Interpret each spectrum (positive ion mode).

dict(title=1, precursor_mz=836.6946, charge_state="1+", mass_to_charge=[631.3167, 292.2995, 265.2715, 264.2683, 252.2686, 185.0763, 184.0734, 95.0857, 86.0966], i=[4, 21, 5, 63, 4, 4, 100, 4, 15], assignment=["", "C20H38N+", "", "C18H34N+", "C17H34N+", "", "", "C7H11+", ""])
Call: Level 3: HexCer 44:3;O2 | C50H93NO8 | [M+H]+. RT = 9.6 min

dict(title=2, precursor_mz=753.5905, charge_state="1+", mass_to_charge=[694.5161, 570.5228, 392.2932, 362.2767, 361.2745, 184.0735, 146.9819, 119.0856, 95.0857, 91.0544, 86.0966, 81.0702, 79.0544, 67.0546], i=[21, 58, 21, 22, 41, 18, 85, 19, 25, 25, 100, 29, 18, 26], assignment=["C38H74NNaO6P+ (loss of C3H9N)", "", "", "", "", "", "C2H5NaO4P+", "C9H11+", "C7H11+", "C7H7+", "C5H12N+", "C6H9+", "C6H7+", "C5H7+"])
Call: Composition C41H83N2NaO6P+; not identified further. RT = 8.3 min

dict(title=3, precursor_mz=249.1481, charge_state="1+", mass_to_charge=[249.1478, 231.1380, 226.9552, 208.9444, 203.9381, 189.0912, 175.0757, 149.0963, 119.0855, 105.0700, 91.0544, 84.9600, 81.0701, 81.0337], i=[100, 57, 33, 31, 22, 19, 24, 23, 19, 17, 18, 51, 18, 27], assignment=["C15H21O3+ precursor", "C15H19O2+ (loss of H2O)", "", "", "", "C12H13O2+ (loss of C3H8O)", "C11H11O2+ (loss of C4H10O)", "C10H13O+ (loss of C5H8O2)", "C9H11+ (loss of C6H10O3)", "C8H9+ (loss of C7H12O3)", "C7H7+ (loss of C8H14O3)", "", "C6H9+ (loss of C9H12O3)", "C5H5O+ (loss of C10H16O2)"])
Call: Likely formula C15H20O3 ([M+H]+, ion C15H21O3+). RT = 4.3 min

dict(title=4, precursor_mz=774.5422, charge_state="1+", mass_to_charge=[390.2776, 385.2740, 292.2991, 184.0737, 131.0853, 119.0857, 107.0854, 105.0701, 95.0854, 93.0701, 91.0542, 81.0701, 79.0545, 67.0546], i=[39, 100, 19, 20, 18, 15, 18, 22, 25, 37, 31, 34, 27, 36], assignment=["C20H41NO4P+", "C25H37O3+", "C20H38N+", "C5H15NO4P+", "C10H11+", "C9H11+", "C8H11+", "C8H9+", "C7H11+", "C7H9+", "C7H7+", "", "", ""])
Call: Tentative: PE O-40:8 (C45H76NO7P, [M+H]+). Sum composition; the individual chains are not resolved. RT = 9.4 min

dict(title=5, precursor_mz=401.2323, charge_state="1+", mass_to_charge=[237.1124, 235.0964, 205.0858, 197.0808, 184.0731, 105.0702, 95.0857, 93.0700, 81.0701], i=[10, 5, 5, 100, 4, 4, 5, 14, 12], assignment=["C13H17O4+ (loss of C11H16O)", "C13H15O4+ (loss of C11H18O)", "C12H13O3+ (loss of C12H20O2)", "C10H13O4+", "", "C8H9+", "C7H11+", "C7H9+", "C6H9+"])
Call: Best ion formula, uncertain: C24H33O5+. RT = 7.2 min

dict(title=6, precursor_mz=489.3127, charge_state="1+", mass_to_charge=[465.7721, 433.2484, 377.1873, 366.0809, 321.1246, 265.0625, 247.1587, 93.9307, 84.0387, 57.0703], i=[7, 22, 100, 7, 44, 42, 7, 6, 5, 23], assignment=["", "", "C21H30O4P+ (loss of C8H16)", "", "C17H22O4P+ (loss of C12H24)", "C13H14O4P+", "", "", "", "C4H9+"])
Call: Likely formula C29H45O4P ([M+H]+, ion C29H46O4P+). Class: Organic phosphoric acids and derivatives. RT = 9.2 min.
Ranked candidates for C29H45O4P [M+H]+: bis(2,4-ditert-butylphenyl) methyl phosphate, COP(=O)(Oc1ccc(C(C)(C)C)cc1C(C)(C)C)Oc1ccc(C(C)(C)C)cc1C(C)(C)C (30%); Cc1cc(C(C)(C)C)c(OP(=O)(O)Oc2ccc(C(C)(C)C)cc2C(C)(C)C)c(C(C)(C)C)c1 (in silico) (8%); not listed (62%)

dict(title=7, precursor_mz=444.1804, charge_state="1+", mass_to_charge=[308.0905, 245.0596, 233.0598, 195.0925, 179.0484, 162.0221, 144.0117, 142.0327, 137.0962, 130.0499, 116.0164, 84.0447, 76.0218, 69.0703], i=[26, 8, 24, 7, 100, 95, 13, 7, 42, 70, 11, 40, 76, 93], assignment=["C10H18N3O6S+ (loss of C9H12O)", "C9H13N2O4S+ (loss of C10H17NO3)", "", "", "", "C5H8NO3S+", "C5H6NO2S+", "C6H8NOS+", "C9H13O+", "C5H8NO3+", "C4H6NOS+", "C4H6NO+", "C2H6NS+", "C5H9+"])
Call: Likely formula C19H29N3O7S ([M+H]+, ion C19H30N3O7S+). RT = 2.5 min.
Ranked candidates for C19H29N3O7S [M+H]+: CCCCC=CC=CC(=O)NC(CCC(=O)NC(CS)C(=O)NCC(=O)O)C(=O)O (in silico) (18%); not listed (82%)

dict(title=8, precursor_mz=305.2108, charge_state="1+", mass_to_charge=[305.2119, 273.1849, 177.1275, 175.1114, 149.0964, 135.0804, 119.0857, 107.0492, 99.0805, 95.0854, 93.0700, 91.0544, 81.0701, 71.0859], i=[94, 58, 67, 53, 69, 69, 36, 100, 47, 41, 70, 36, 53, 58], assignment=["C19H29O3+ precursor", "", "C12H17O+ (loss of C7H12O2)", "C12H15O+ (loss of C7H14O2)", "C10H13O+ (loss of C9H16O2)", "C9H11O+ (loss of C10H18O2)", "C9H11+ (loss of C10H18O3)", "C7H7O+ (loss of C12H22O2)", "C6H11O+", "C7H11+", "C7H9+", "C7H7+", "C6H9+", "C5H11+"])
Call: Level 3: related to FA 18:4, with +CO (+27.9949 Da). Formula C19H28O3, [M+H]+. The scaffold is a hypothesis. RT = 6.0 min

dict(title=9, precursor_mz=748.5248, charge_state="1+", mass_to_charge=[388.2618, 361.2744, 326.1881, 281.1752, 203.1810, 185.0775, 184.0735, 107.0859, 100.9103, 95.0857, 91.0544, 86.0966, 81.0703, 67.0549], i=[10, 29, 6, 6, 6, 10, 100, 6, 6, 7, 10, 11, 11, 6], assignment=["C20H39NO4P+", "C23H37O3+", "C17H29NO3P+", "C16H25O4+", "", "", "C5H15NO4P+", "C8H11+", "", "C7H11+", "C7H7+", "C5H12N+", "C6H9+", "C5H7+"])
Call: Best ion formula, uncertain: C43H75NO7P+. RT = 8.4 min

dict(title=10, precursor_mz=183.1018, charge_state="1+", mass_to_charge=[183.1011, 177.9561, 155.9749, 155.0855, 151.0755, 125.0000, 123.0805, 113.9636, 109.0652, 105.0700, 95.0855, 95.0492, 86.0968, 72.9375], i=[24, 8, 33, 20, 23, 9, 100, 22, 9, 29, 49, 9, 10, 21], assignment=["C10H15O3+ precursor", "", "", "", "C9H11O2+ (loss of CH4O)", "", "C8H11O+ (loss of C2H4O2)", "", "C7H9O+ (loss of C3H6O2)", "C8H9+ (loss of C2H6O3)", "C7H11+ (loss of C3H4O3)", "C6H7O+ (loss of C4H8O2)", "", ""])
Call: Composition C10H15O3+; not identified further. RT = 3.1 min

dict(title=11, precursor_mz=222.0762, charge_state="1+", mass_to_charge=[199.9966, 194.0812, 180.0658, 166.0499, 163.0757, 162.0546, 161.0967, 152.0712, 109.0645, 107.0497, 93.0700, 91.0544, 84.9604, 58.0657], i=[9, 10, 100, 51, 9, 17, 8, 7, 7, 7, 7, 9, 7, 7], assignment=["", "C10H12NO3+ (loss of CO)", "C9H10NO3+ (loss of C2H2O)", "C8H8NO3+ (loss of C3H4O)", "C10H11O2+ (loss of CHNO2)", "C9H8NO2+ (loss of C2H4O2)", "", "C8H10NO2+ (loss of C3H2O2)", "C7H9O+ (loss of C4H3NO3)", "C7H7O+ (loss of C4H5NO3)", "C7H9+ (loss of C4H3NO4)", "C7H7+ (loss of C4H5NO4)", "", "C3H8N+ (loss of C8H4O4)"])
Call: Best ion formula, uncertain: C11H12NO4+. RT = 3.3 min

dict(title=12, precursor_mz=357.2422, charge_state="1+", mass_to_charge=[357.2432, 325.2153, 307.2045, 285.1850, 185.1325, 171.1168, 169.1011, 157.1012, 131.0856, 129.0699, 119.0854, 117.0698, 107.0854, 81.0700], i=[100, 58, 27, 33, 28, 34, 41, 32, 37, 26, 51, 34, 27, 27], assignment=["C23H33O3+ precursor", "C22H29O2+ (loss of CH4O)", "", "C19H25O2+ (loss of C4H8O)", "C14H17+ (loss of C9H16O3)", "C13H15+ (loss of C10H18O3)", "C13H13+ (loss of C10H20O3)", "C12H13+", "C10H11+", "C10H9+", "C9H11+", "C9H9+", "C8H11+", "C6H9+"])
Call: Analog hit: Iloprost | CC#CCC(C)C(O)C=CC1C(O)CC2CC(=CCCCC(=O)O)CC21 | [M+H-H2O]+ | delta +14.0157 | +CH2. That gives C23H33O3+. Treat the relationship as a lead only. RT = 6.6 min

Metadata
Organism: Mus musculus
Mass spectrometer: Q Exactive
Preparation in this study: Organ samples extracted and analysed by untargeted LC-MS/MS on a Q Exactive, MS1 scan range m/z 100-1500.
Sex: female
Dataset: ABX 3D Mouse Plates 22-28
